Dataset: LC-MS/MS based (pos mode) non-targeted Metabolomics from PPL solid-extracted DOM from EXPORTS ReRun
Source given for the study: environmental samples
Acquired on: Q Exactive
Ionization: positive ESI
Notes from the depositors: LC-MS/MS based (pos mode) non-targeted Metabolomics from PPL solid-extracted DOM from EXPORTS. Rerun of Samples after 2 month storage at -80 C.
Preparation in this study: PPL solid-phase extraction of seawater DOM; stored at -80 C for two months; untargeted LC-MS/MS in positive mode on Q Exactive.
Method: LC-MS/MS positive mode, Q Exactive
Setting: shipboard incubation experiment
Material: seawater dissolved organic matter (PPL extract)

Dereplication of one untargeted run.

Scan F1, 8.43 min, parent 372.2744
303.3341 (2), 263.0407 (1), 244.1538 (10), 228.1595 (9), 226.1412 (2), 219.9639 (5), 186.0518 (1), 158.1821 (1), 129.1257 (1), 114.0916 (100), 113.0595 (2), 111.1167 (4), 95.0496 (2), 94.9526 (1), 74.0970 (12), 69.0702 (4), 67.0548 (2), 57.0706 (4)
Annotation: Peaks explained: 114.0916 C6H12NO+, 74.0970 C4H12N+. Composition C20H38NO5+; not identified further. Confidence 0.99.

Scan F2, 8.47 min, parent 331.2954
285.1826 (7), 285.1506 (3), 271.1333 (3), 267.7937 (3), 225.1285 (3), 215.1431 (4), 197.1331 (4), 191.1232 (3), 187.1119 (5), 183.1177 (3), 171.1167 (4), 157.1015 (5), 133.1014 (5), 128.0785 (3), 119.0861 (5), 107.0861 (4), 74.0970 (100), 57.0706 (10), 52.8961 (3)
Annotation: Composition C18H39N2O3+; not identified further. Another ion of the same compound would help confirm this. Confidence 0.97.

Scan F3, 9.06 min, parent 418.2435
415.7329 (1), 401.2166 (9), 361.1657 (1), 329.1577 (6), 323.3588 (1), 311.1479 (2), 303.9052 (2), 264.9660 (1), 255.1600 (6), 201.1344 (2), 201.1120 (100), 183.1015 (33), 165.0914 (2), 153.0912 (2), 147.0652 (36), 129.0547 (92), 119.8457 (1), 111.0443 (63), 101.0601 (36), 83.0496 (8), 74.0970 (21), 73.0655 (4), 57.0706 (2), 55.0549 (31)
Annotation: Composition C20H36NO8+; not identified further. Confidence 1.00.

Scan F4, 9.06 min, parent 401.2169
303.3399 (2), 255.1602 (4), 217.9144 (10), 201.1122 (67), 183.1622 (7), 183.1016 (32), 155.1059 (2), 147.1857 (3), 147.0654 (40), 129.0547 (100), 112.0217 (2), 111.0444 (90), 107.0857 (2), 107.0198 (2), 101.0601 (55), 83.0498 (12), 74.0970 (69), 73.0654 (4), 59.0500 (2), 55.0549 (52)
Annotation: Main product ions: 201.1122 C10H17O4+, 129.0547 C6H9O3+, 111.0444 C6H7O2+. Composition C20H33O8+; not identified further. Likely class: Carboxylic acids and derivatives. Confidence 1.00.

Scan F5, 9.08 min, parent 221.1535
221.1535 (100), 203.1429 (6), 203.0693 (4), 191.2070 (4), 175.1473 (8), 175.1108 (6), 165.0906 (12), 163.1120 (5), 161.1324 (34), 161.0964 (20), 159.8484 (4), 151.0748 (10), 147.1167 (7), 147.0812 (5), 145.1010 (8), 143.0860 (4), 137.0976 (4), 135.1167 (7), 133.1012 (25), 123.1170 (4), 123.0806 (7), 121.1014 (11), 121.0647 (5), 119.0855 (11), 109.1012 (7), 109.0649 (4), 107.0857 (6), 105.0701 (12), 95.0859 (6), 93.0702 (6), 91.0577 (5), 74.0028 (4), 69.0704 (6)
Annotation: Peaks explained: 165.0906 C10H13O2+, 161.1324 C12H17+, 161.0964 C11H13O+, 133.1012 C10H13+, 119.0855 C9H11+, 105.0701 C8H9+. Composition C14H21O2+; not identified further. Confidence 1.00.

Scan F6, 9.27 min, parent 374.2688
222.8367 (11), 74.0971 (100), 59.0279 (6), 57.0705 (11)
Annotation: Peaks explained: 74.0971 C4H12N+, 57.0705 C4H9+. Composition C23H36NO3+; not identified further. Confidence 0.92.

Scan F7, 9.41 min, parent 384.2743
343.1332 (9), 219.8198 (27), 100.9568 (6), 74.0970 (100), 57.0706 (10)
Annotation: Composition C21H38NO5+; not identified further. Confidence 0.92.

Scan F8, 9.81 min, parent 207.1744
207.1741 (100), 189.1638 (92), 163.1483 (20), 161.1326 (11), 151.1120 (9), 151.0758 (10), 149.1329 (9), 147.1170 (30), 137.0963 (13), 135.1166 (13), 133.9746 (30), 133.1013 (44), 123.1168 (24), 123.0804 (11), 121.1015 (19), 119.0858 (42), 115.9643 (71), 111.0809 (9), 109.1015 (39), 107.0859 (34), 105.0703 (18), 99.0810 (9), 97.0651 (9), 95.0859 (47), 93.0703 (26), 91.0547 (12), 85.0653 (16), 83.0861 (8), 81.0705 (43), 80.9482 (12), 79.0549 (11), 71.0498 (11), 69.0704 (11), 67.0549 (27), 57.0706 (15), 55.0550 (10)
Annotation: Composition C14H23O+; not identified further. Confidence 1.00.

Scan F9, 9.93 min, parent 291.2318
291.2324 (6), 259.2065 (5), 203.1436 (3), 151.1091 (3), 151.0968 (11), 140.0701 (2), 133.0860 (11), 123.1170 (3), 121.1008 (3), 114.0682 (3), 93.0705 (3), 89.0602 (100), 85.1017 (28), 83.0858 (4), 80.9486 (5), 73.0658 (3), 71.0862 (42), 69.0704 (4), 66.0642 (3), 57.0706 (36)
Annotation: Peaks explained: 259.2065 C18H27O+, 85.1017 C6H13+, 71.0862 C5H11+, 57.0706 C4H9+. Composition C19H31O2+; not identified further. Confidence 0.99.

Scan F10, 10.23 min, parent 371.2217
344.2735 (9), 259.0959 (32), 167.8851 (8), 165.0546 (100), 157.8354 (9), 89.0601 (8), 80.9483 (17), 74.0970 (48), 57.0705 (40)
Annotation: Ion C23H31O4+, likely [M+H]+ of C23H30O4; structure open. Confidence 0.94.
Chance of each structure for C23H30O4 [M+H]+: COc1ccc(C(=O)c2cc(C(C)(C)C)c(O)c(C(C)(C)C)c2)cc1OC, p=5%; COc1ccc(C(=O)Oc2ccc(C(C)(C)C)cc2C(C)(C)C)cc1OC (in silico), p=4%; COc1ccc(OC)c(C(=O)c2cc(C(C)(C)C)c(O)c(C(C)(C)C)c2)c1 (in silico), p=4%; COc1ccc(C(=O)Oc2ccc(C(C)(C)CC(C)(C)C)cc2)cc1OC (in silico), p=3%; none of these, p=84%

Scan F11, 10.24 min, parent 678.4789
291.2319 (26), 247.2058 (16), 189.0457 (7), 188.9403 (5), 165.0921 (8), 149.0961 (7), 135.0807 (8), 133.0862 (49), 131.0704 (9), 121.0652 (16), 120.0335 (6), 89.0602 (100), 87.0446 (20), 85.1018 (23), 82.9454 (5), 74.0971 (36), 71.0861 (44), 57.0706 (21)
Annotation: Composition C35H68NO11+; not identified further. Likely class: Phenol ethers. Confidence 0.99.

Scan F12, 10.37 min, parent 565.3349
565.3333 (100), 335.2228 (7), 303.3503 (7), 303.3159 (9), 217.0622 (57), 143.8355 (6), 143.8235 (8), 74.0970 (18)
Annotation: Ion C29H50NaO9+, likely [M+Na]+ of C29H50O9; structure open. Another ion of the same compound would help confirm this. Confidence 0.91.

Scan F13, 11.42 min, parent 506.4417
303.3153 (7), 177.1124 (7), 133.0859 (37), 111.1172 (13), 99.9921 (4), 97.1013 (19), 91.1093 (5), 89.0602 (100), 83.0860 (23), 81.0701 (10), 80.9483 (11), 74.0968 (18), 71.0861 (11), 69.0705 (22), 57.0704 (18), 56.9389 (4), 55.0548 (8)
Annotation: Fragments: 97.1013 C7H13+, 83.0860 C6H11+, 69.0705 C5H9+. Composition C28H60NO6+; not identified further. Likely class: Organooxygen compounds. Confidence 1.00.

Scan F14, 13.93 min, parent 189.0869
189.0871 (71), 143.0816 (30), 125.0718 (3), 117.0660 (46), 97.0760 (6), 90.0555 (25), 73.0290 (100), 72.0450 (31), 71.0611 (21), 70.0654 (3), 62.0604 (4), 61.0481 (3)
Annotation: Composition C7H13N2O4+; not identified further. Likely class: Carboxylic acids and derivatives. Confidence 0.99.
